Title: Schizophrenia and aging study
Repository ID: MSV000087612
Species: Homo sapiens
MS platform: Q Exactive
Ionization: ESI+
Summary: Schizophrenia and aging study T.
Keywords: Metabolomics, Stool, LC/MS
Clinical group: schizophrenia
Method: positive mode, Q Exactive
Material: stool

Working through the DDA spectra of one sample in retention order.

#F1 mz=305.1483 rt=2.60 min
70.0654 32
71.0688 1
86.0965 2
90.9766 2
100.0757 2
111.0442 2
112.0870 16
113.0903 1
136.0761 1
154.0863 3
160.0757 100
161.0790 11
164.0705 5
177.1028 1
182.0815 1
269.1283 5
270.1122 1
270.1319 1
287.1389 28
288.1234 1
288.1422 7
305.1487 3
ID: Likely formula C16H20N2O4 ([M+H]+, ion C16H21N2O4+).
Chance of each structure for C16H20N2O4 [M+H]+: O=C(O)CCCCC(=O)NCCc1c[nH]c2ccc(O)cc12 (in silico), p=0.22 | other, p=0.78
Peaks: m/z 70.0654 C4H8N+ | m/z 160.0757 C10H10NO+ | m/z 164.0705 C9H10NO2+ | m/z 269.1283 C16H17N2O2+ loss of 2 H2O | m/z 287.1389 C16H19N2O3+ loss of H2O | m/z 305.1487 precursor

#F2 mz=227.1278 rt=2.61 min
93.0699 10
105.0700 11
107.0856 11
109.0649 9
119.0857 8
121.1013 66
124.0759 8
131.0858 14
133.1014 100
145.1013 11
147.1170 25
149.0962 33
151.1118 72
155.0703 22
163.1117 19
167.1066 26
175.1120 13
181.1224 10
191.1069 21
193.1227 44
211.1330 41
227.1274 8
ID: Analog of Methyl jasmonate (CCC=CCC1C(=O)CCC1CC(=O)OC); mass difference +1.9793, +O -CH2. Formula C12H18O4, [M+H]+. The scaffold is a hypothesis.
Peaks: m/z 93.0699 C7H9+ | m/z 105.0700 C8H9+ | m/z 107.0856 C8H11+ | m/z 109.0649 C7H9O+ | m/z 119.0857 C9H11+ | m/z 121.1013 C9H13+ | m/z 131.0858 C10H11+ loss of C2H8O4 | m/z 133.1014 C10H13+ loss of C2H6O4 | m/z 147.1170 C11H15+ loss of CH4O4 | m/z 149.0962 C10H13O+ loss of C2H6O3 | m/z 151.1118 C10H15O+ loss of C2H4O3 | m/z 163.1117 C11H15O+ loss of CH2O2 + H2O | m/z 167.1066 C10H15O2+ loss of C2H4O2 | m/z 191.1069 C12H15O2+ loss of 2 H2O | m/z 227.1274 precursor

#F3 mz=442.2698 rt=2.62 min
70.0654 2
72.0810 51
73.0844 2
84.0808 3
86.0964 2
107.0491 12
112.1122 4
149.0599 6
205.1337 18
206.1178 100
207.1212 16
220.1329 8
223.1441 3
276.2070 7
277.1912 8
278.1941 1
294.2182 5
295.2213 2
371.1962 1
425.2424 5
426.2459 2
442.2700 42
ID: Likely formula C25H35N3O4 ([M+H]+, ion C25H36N3O4+).
Chance of each structure for C25H35N3O4 [M+H]+: NCCCCN(CCCNC(=O)CCc1ccc(O)cc1)C(=O)CCc1ccc(O)cc1 (in silico), p=0.17 | O=C(CCc1ccc(O)cc1)NCCCCNCCCNC(=O)CCc1ccc(O)cc1 (in silico), p=0.03 | other, p=0.80
Peaks: m/z 72.0810 C4H10N+ | m/z 107.0491 C7H7O+ | m/z 112.1122 C7H14N+ | m/z 149.0599 C9H9O2+ | m/z 205.1337 C12H17N2O+ | m/z 206.1178 C12H16NO2+ | m/z 220.1329 C13H18NO2+ | m/z 276.2070 C16H26N3O+ | m/z 277.1912 C16H25N2O2+ | m/z 294.2182 C16H28N3O2+ | m/z 425.2424 C25H33N2O4+ loss of NH3 | m/z 442.2700 precursor

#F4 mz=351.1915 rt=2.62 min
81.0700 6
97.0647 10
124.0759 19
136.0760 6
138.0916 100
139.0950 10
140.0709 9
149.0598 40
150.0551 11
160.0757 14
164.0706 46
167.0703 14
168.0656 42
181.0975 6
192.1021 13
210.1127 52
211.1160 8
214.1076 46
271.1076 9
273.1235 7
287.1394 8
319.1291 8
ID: C18H27N2O5+ fits the precursor and fragments; [M+H]+ of C18H26N2O5. Structure not assigned.
Peaks: m/z 81.0700 C6H9+ | m/z 97.0647 C6H9O+ | m/z 124.0759 C7H10NO+ | m/z 136.0760 C8H10NO+ | m/z 138.0916 C8H12NO+ | m/z 140.0709 C7H10NO2+ | m/z 149.0598 C9H9O2+ | m/z 150.0551 C8H8NO2+ | m/z 160.0757 C10H10NO+ | m/z 164.0706 C9H10NO2+ | m/z 167.0703 C9H11O3+ | m/z 168.0656 C8H10NO3+ | m/z 181.0975 C9H13N2O2+ | m/z 192.1021 C11H14NO2+ | m/z 210.1127 C11H16NO3+ | m/z 214.1076 C10H16NO4+ | m/z 271.1076 C15H15N2O3+ loss of C3H12O2 | m/z 273.1235 C15H17N2O3+ loss of C3H10O2 | m/z 287.1394 C16H19N2O3+ loss of C2H8O2

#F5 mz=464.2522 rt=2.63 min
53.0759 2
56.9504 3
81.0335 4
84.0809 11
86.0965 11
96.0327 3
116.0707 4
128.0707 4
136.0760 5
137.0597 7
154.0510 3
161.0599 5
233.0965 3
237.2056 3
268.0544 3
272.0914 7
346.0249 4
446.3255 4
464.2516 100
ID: Likely formula C25H35N3O4 ([M+Na]+, ion C25H35N3NaO4+). Likely class: Phenols. This ion alone may not settle the call.
Peaks: m/z 81.0335 C5H5O+ | m/z 84.0809 C5H10N+ | m/z 86.0965 C5H12N+ | m/z 96.0327 C4H4N2O+• | m/z 116.0707 C5H10NO2+ | m/z 128.0707 C6H10NO2+ | m/z 136.0760 C8H10NO+ | m/z 137.0597 C8H9O2+ | m/z 154.0510 C8H7N2Na+• | m/z 161.0599 C10H9O2+ | m/z 233.0965 C17H13O+ | m/z 272.0914 C15H14NO4+ | m/z 464.2516 precursor

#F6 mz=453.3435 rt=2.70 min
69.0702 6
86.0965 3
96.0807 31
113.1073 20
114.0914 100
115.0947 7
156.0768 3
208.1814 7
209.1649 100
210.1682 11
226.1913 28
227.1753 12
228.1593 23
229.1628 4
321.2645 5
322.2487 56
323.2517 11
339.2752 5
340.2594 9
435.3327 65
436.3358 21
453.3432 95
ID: Composition C24H45N4O4+; not identified further. Likely class: Lactams.
Peaks: m/z 69.0702 C5H9+ | m/z 96.0807 C6H10N+ | m/z 113.1073 C6H13N2+ | m/z 114.0914 C6H12NO+ | m/z 208.1814 C12H22N3+ | m/z 209.1649 C12H21N2O+ | m/z 226.1913 C12H24N3O+ | m/z 227.1753 C12H23N2O2+ | m/z 228.1593 C12H22NO3+ | m/z 321.2645 C18H33N4O+ | m/z 322.2487 C18H32N3O2+ | m/z 339.2752 C18H35N4O2+ | m/z 340.2594 C18H34N3O3+ | m/z 435.3327 C24H43N4O3+ loss of H2O | m/z 453.3432 precursor

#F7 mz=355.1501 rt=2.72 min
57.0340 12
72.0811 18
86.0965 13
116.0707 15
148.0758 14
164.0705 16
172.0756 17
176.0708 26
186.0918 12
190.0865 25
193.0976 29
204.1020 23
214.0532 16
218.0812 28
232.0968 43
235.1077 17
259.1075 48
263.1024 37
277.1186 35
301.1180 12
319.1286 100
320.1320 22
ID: Likely formula C16H22N2O7 ([M+H]+, ion C16H23N2O7+).
Peaks: m/z 57.0340 C3H5O+ | m/z 72.0811 C4H10N+ | m/z 86.0965 C5H12N+ | m/z 116.0707 C5H10NO2+ | m/z 148.0758 C9H10NO+ | m/z 164.0705 C9H10NO2+ | m/z 172.0756 C11H10NO+ | m/z 176.0708 C10H10NO2+ | m/z 186.0918 C12H12NO+ | m/z 190.0865 C11H12NO2+ | m/z 193.0976 C10H13N2O2+ | m/z 204.1020 C12H14NO2+ | m/z 218.0812 C12H12NO3+ | m/z 232.0968 C13H14NO3+ | m/z 235.1077 C12H15N2O3+ | m/z 259.1075 C14H15N2O3+ loss of C2H8O4 | m/z 263.1024 C13H15N2O4+ loss of C3H8O3 | m/z 277.1186 C14H17N2O4+ loss of C2H6O3 | m/z 301.1180 C16H17N2O4+ loss of 3 H2O | m/z 319.1286 C16H19N2O5+ loss of 2 H2O

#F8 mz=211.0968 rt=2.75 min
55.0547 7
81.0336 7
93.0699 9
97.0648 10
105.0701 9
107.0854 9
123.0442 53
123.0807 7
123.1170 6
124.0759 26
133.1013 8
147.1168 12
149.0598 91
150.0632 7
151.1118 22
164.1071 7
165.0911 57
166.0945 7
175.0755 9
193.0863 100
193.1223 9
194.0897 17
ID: Likely formula C11H14O4 ([M+H]+, ion C11H15O4+).
Chance of each structure for C11H14O4 [M+H]+: O=C(O)CCCCc1cc(O)cc(O)c1, p=0.42 | 5-34DiHydroxyPhenylValeric acid, O=C(O)CCCCc1ccc(O)c(O)c1, p=0.08 | other, p=0.50
Peaks: m/z 55.0547 C4H7+ | m/z 81.0336 C5H5O+ | m/z 93.0699 C7H9+ | m/z 97.0648 C6H9O+ | m/z 105.0701 C8H9+ | m/z 107.0854 C8H11+ | m/z 123.0442 C7H7O2+ loss of C4H8O2 | m/z 123.0807 C8H11O+ loss of C3H4O3 | m/z 123.1170 C9H15+ loss of C2O4 | m/z 133.1013 C10H13+ loss of CH2O4 | m/z 149.0598 C9H9O2+ loss of C2H6O2 | m/z 165.0911 C10H13O2+ loss of CH2O2 | m/z 175.0755 C11H11O2+ loss of 2 H2O | m/z 193.0863 C11H13O3+ loss of H2O

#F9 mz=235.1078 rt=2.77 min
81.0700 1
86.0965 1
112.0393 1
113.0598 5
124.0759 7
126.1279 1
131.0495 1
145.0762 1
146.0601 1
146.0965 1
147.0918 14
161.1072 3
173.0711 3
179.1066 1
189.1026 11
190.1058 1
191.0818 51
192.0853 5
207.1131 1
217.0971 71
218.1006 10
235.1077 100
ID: Composition C12H15N2O3+; not identified further.
Peaks: m/z 113.0598 C6H9O2+ | m/z 124.0759 C7H10NO+ | m/z 147.0918 C9H11N2+ loss of C3H4O3 | m/z 173.0711 C10H9N2O+ loss of C2H6O2 | m/z 189.1026 C11H13N2O+ loss of CH2O2 | m/z 191.0818 C10H11N2O2+ loss of C2H4O | m/z 217.0971 C12H13N2O2+ loss of H2O | m/z 235.1077 precursor

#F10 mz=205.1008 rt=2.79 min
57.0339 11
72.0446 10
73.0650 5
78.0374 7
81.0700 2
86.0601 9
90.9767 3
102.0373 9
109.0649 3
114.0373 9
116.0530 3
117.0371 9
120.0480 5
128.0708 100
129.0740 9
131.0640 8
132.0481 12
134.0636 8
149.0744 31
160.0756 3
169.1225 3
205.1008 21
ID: Likely formula C8H16N2O2S ([M+H]+, ion C8H17N2O2S+). Likely class: Carboxylic acids and derivatives.
Chance of each structure for C8H16N2O2S [M+H]+: CCC(=O)NCCC(=O)NCCS (in silico), p=0.10 | other, p=0.90
Peaks: m/z 57.0339 C3H5O+ | m/z 72.0446 C3H6NO+ | m/z 73.0650 C4H9O+ | m/z 78.0374 C2H8NS+ | m/z 86.0601 C4H8NO+ | m/z 102.0373 C4H8NS+ | m/z 114.0373 C5H8NS+ loss of C3H9NO2 | m/z 117.0371 C5H9OS+ loss of C3H8N2O | m/z 120.0480 C4H10NOS+ loss of C4H7NO | m/z 128.0708 C6H10NO2+ loss of C2H7NS | m/z 131.0640 C5H11N2S+ loss of C3H6O2 | m/z 132.0481 C5H10NOS+ loss of C3H7NO | m/z 134.0636 C5H12NOS+ loss of C3H5NO | m/z 149.0744 C5H13N2OS+ loss of C3H4O | m/z 205.1008 precursor

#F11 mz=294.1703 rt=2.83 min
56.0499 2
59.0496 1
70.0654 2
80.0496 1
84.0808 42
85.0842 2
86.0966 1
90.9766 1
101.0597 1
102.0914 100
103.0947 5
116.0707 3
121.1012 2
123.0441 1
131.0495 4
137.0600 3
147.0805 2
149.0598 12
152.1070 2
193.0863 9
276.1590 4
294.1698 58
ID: Composition C16H24NO4+; not identified further.
Peaks: m/z 84.0808 C5H10N+ | m/z 102.0914 C5H12NO+ | m/z 149.0598 C9H9O2+ | m/z 193.0863 C11H13O3+ | m/z 294.1698 precursor

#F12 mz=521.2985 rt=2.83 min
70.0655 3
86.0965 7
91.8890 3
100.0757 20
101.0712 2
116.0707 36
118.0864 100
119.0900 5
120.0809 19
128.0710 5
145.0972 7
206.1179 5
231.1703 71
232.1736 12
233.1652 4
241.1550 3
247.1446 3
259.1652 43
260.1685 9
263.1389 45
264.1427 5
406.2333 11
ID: Likely formula C26H40N4O7 ([M+H]+, ion C26H41N4O7+). Likely class: Carboxylic acids and derivatives.
Peaks: m/z 86.0965 C5H12N+ | m/z 100.0757 C5H10NO+ | m/z 116.0707 C5H10NO2+ | m/z 118.0864 C5H12NO2+ | m/z 120.0809 C8H10N+ | m/z 128.0710 C6H10NO2+ | m/z 145.0972 C6H13N2O2+ | m/z 206.1179 C12H16NO2+ | m/z 231.1703 C11H23N2O3+ | m/z 259.1652 C12H23N2O4+ | m/z 263.1389 C14H19N2O3+ | m/z 406.2333 C21H32N3O5+

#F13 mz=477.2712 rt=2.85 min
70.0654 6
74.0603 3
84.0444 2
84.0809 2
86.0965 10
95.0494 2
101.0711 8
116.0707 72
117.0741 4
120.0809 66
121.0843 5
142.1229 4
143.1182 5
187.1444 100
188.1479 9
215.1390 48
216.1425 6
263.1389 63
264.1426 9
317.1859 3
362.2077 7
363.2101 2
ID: Likely formula C24H36N4O6 ([M+H]+, ion C24H37N4O6+). Likely class: Polypeptides.
Chance of each structure for C24H36N4O6 [M+H]+: CCC(C)C(NC(=O)C(N)C(C)O)C(=O)NC(Cc1ccccc1)C(=O)N1CCCC1C(=O)O (in silico), p=0.19 | CC(C)CC(NC(=O)C(N)C(C)O)C(=O)NC(Cc1ccccc1)C(=O)N1CCCC1C(=O)O (in silico), p=0.03 | other, p=0.78
Peaks: m/z 70.0654 C4H8N+ | m/z 86.0965 C5H12N+ | m/z 101.0711 C4H9N2O+ | m/z 116.0707 C5H10NO2+ | m/z 120.0809 C8H10N+ | m/z 142.1229 C8H16NO+ | m/z 143.1182 C7H15N2O+ | m/z 187.1444 C9H19N2O2+ | m/z 215.1390 C10H19N2O3+ | m/z 263.1389 C14H19N2O3+ | m/z 362.2077 C19H28N3O4+

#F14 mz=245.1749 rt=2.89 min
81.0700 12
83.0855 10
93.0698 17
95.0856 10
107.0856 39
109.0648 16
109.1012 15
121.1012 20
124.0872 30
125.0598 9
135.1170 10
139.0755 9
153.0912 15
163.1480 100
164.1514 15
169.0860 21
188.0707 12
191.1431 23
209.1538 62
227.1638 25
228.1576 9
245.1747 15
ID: Likely formula C13H24O4 ([M+H]+, ion C13H25O4+).
Peaks: m/z 81.0700 C6H9+ | m/z 83.0855 C6H11+ | m/z 93.0698 C7H9+ | m/z 95.0856 C7H11+ | m/z 107.0856 C8H11+ | m/z 109.0648 C7H9O+ | m/z 109.1012 C8H13+ | m/z 121.1012 C9H13+ | m/z 125.0598 C7H9O2+ | m/z 135.1170 C10H15+ | m/z 163.1480 C12H19+ loss of CH6O4 | m/z 191.1431 C13H19O+ loss of 3 H2O | m/z 209.1538 C13H21O2+ loss of 2 H2O | m/z 227.1638 C13H23O3+ loss of H2O | m/z 245.1747 precursor

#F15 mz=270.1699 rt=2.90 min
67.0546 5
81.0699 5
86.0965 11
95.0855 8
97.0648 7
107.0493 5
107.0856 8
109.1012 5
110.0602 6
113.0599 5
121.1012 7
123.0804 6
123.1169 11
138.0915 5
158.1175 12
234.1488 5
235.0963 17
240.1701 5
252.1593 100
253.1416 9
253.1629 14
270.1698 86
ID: Composition C14H24NO4+; not identified further.
Peaks: m/z 67.0546 C5H7+ | m/z 81.0699 C6H9+ | m/z 86.0965 C5H12N+ | m/z 95.0855 C7H11+ | m/z 97.0648 C6H9O+ | m/z 107.0493 C7H7O+ | m/z 107.0856 C8H11+ | m/z 109.1012 C8H13+ | m/z 110.0602 C6H8NO+ | m/z 113.0599 C6H9O2+ | m/z 121.1012 C9H13+ | m/z 123.0804 C8H11O+ | m/z 123.1169 C9H15+ | m/z 138.0915 C8H12NO+ | m/z 158.1175 C8H16NO2+ | m/z 234.1488 C14H20NO2+ loss of 2 H2O | m/z 252.1593 C14H22NO3+ loss of H2O | m/z 270.1698 precursor

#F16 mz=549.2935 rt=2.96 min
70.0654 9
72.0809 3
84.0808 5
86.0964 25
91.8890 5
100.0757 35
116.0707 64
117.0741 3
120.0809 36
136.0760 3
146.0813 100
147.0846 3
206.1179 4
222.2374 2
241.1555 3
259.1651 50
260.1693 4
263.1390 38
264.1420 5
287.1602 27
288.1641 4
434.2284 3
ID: Likely formula C27H40N4O8 ([M+H]+, ion C27H41N4O8+). Likely class: Carboxylic acids and derivatives.
Peaks: m/z 70.0654 C4H8N+ | m/z 84.0808 C5H10N+ | m/z 86.0964 C5H12N+ | m/z 100.0757 C5H10NO+ | m/z 116.0707 C5H10NO2+ | m/z 120.0809 C8H10N+ | m/z 146.0813 C6H12NO3+ | m/z 259.1651 C12H23N2O4+ | m/z 263.1390 C14H19N2O3+ | m/z 287.1602 C13H23N2O5+

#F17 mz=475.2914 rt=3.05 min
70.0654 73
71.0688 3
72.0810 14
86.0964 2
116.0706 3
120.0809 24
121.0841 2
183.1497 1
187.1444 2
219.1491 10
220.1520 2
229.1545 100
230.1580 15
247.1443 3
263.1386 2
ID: Composition C25H39N4O5+; not identified further. Likely class: Polypeptides.
Peaks: m/z 70.0654 C4H8N+ | m/z 72.0810 C4H10N+ | m/z 120.0809 C8H10N+ | m/z 219.1491 C13H19N2O+ | m/z 229.1545 C11H21N2O3+

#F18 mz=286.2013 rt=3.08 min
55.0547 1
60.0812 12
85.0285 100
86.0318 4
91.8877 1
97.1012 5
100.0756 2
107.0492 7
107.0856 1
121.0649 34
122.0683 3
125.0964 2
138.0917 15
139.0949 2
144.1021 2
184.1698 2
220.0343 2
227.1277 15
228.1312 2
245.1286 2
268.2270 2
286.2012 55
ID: Lipid: CAR 8:1 (C15H27NO4, [M+H]+).
Peaks: m/z 60.0812 C3H10N+ | m/z 85.0285 C4H5O2+ | m/z 97.1012 C7H13+ | m/z 107.0492 C7H7O+ | m/z 121.0649 C8H9O+ | m/z 138.0917 C8H12NO+ | m/z 227.1277 C12H19O4+ loss of C3H9N | m/z 286.2012 precursor

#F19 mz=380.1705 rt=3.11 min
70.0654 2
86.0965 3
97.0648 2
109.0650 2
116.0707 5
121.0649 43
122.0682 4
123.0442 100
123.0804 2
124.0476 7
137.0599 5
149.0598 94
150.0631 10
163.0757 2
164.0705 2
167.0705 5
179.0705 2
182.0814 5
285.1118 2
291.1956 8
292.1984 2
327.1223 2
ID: Likely formula C19H22O7 ([M+NH4]+, ion C19H26NO7+).
Peaks: m/z 121.0649 C8H9O+ | m/z 123.0442 C7H7O2+ | m/z 137.0599 C8H9O2+ | m/z 149.0598 C9H9O2+ | m/z 167.0705 C9H11O3+ | m/z 182.0814 C9H12NO3+

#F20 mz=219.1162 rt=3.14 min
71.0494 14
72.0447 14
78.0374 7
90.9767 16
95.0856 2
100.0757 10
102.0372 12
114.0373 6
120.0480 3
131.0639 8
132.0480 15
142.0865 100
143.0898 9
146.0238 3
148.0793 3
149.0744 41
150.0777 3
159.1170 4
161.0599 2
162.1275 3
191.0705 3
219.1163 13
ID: Likely formula C9H18N2O2S ([M+H]+, ion C9H19N2O2S+). Likely class: Carboxylic acids and derivatives.
Chance of each structure for C9H18N2O2S [M+H]+: CC(C)C(=O)NCCC(=O)NCCS (in silico), p=0.16 | N-[3-oxo-3-(2-sulfanylethylamino)propyl]butanamide, CCCC(=O)NCCC(=O)NCCS, p=0.08 | other, p=0.76
Peaks: m/z 71.0494 C4H7O+ | m/z 72.0447 C3H6NO+ | m/z 78.0374 C2H8NS+ | m/z 100.0757 C5H10NO+ | m/z 102.0372 C4H8NS+ | m/z 114.0373 C5H8NS+ | m/z 131.0639 C5H11N2S+ loss of C4H8O2 | m/z 132.0480 C5H10NOS+ loss of C4H9NO | m/z 142.0865 C7H12NO2+ loss of C2H7NS | m/z 149.0744 C5H13N2OS+ loss of C4H6O | m/z 219.1163 precursor

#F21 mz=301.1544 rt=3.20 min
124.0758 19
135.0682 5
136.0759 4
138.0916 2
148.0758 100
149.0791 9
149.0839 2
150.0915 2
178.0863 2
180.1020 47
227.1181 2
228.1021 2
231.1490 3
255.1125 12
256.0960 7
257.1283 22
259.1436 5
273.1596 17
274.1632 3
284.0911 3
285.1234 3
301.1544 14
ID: Composition C17H21N2O3+; not identified further.
Peaks: m/z 124.0758 C7H10NO+ | m/z 136.0759 C8H10NO+ | m/z 148.0758 C9H10NO+ | m/z 180.1020 C10H14NO2+ | m/z 255.1125 C15H15N2O2+ loss of C2H6O | m/z 256.0960 C15H14NO3+ loss of C2H7N | m/z 257.1283 C15H17N2O2+ loss of C2H4O | m/z 259.1436 C15H19N2O2+ loss of C2H2O | m/z 273.1596 C16H21N2O2+ loss of CO | m/z 301.1544 precursor

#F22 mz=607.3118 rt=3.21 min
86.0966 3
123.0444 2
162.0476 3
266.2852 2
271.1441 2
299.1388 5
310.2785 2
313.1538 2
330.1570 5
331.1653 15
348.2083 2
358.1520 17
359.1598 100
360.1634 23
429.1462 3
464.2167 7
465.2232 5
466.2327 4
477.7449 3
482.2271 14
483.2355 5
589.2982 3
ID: Likely formula C33H42N4O7 ([M+H]+, ion C33H43N4O7+). Likely class: Tetrapyrroles and derivatives.
Peaks: m/z 299.1388 C17H19N2O3+ | m/z 331.1653 C18H23N2O4+ | m/z 358.1520 C19H22N2O5+• | m/z 359.1598 C19H23N2O5+ | m/z 464.2167 C26H30N3O5+ | m/z 466.2327 C26H32N3O5+ | m/z 482.2271 C26H32N3O6+

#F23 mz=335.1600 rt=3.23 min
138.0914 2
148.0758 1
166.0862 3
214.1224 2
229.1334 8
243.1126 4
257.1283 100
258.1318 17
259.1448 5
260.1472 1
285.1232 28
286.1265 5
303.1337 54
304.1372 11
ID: Likely formula C17H22N2O5 ([M+H]+, ion C17H23N2O5+).
Peaks: m/z 229.1334 C14H17N2O+ | m/z 243.1126 C14H15N2O2+ loss of C3H8O3 | m/z 257.1283 C15H17N2O2+ loss of C2H6O3 | m/z 259.1448 C15H19N2O2+ loss of C2H4O3 | m/z 285.1232 C16H17N2O3+ loss of CH6O2 | m/z 303.1337 C16H19N2O4+ loss of CH4O

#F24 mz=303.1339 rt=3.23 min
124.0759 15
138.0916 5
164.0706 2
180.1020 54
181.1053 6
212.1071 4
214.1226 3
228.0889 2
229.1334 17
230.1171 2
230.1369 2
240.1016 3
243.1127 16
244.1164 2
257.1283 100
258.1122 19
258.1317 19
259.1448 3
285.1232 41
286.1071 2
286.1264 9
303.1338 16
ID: Composition C16H19N2O4+; not identified further.
Peaks: m/z 124.0759 C7H10NO+ | m/z 138.0916 C8H12NO+ | m/z 180.1020 C10H14NO2+ | m/z 229.1334 C14H17N2O+ loss of C2H2O3 | m/z 243.1127 C14H15N2O2+ loss of C2H4O2 | m/z 257.1283 C15H17N2O2+ loss of CH2O2 | m/z 258.1122 C15H16NO3+ loss of CH3NO | m/z 285.1232 C16H17N2O3+ loss of H2O | m/z 303.1338 precursor

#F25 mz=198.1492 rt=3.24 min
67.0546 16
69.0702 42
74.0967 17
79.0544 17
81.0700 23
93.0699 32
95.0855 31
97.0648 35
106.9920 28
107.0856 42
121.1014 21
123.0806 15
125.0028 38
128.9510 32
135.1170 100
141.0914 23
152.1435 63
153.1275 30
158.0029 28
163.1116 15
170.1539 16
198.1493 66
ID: Composition C11H20NO2+; not identified further.
Peaks: m/z 67.0546 C5H7+ | m/z 69.0702 C5H9+ | m/z 74.0967 C4H12N+ | m/z 79.0544 C6H7+ | m/z 81.0700 C6H9+ | m/z 93.0699 C7H9+ | m/z 95.0855 C7H11+ | m/z 97.0648 C6H9O+ | m/z 107.0856 C8H11+ loss of C3H9NO2 | m/z 121.1014 C9H13+ loss of C2H7NO2 | m/z 123.0806 C8H11O+ loss of C3H9NO | m/z 135.1170 C10H15+ loss of CH5NO2 | m/z 141.0914 C8H13O2+ loss of C3H7N | m/z 152.1435 C10H18N+ loss of CH2O2 | m/z 153.1275 C10H17O+ loss of CH3NO | m/z 163.1116 C11H15O+ loss of H2O + NH3 | m/z 170.1539 C10H20NO+ loss of CO | m/z 198.1493 precursor
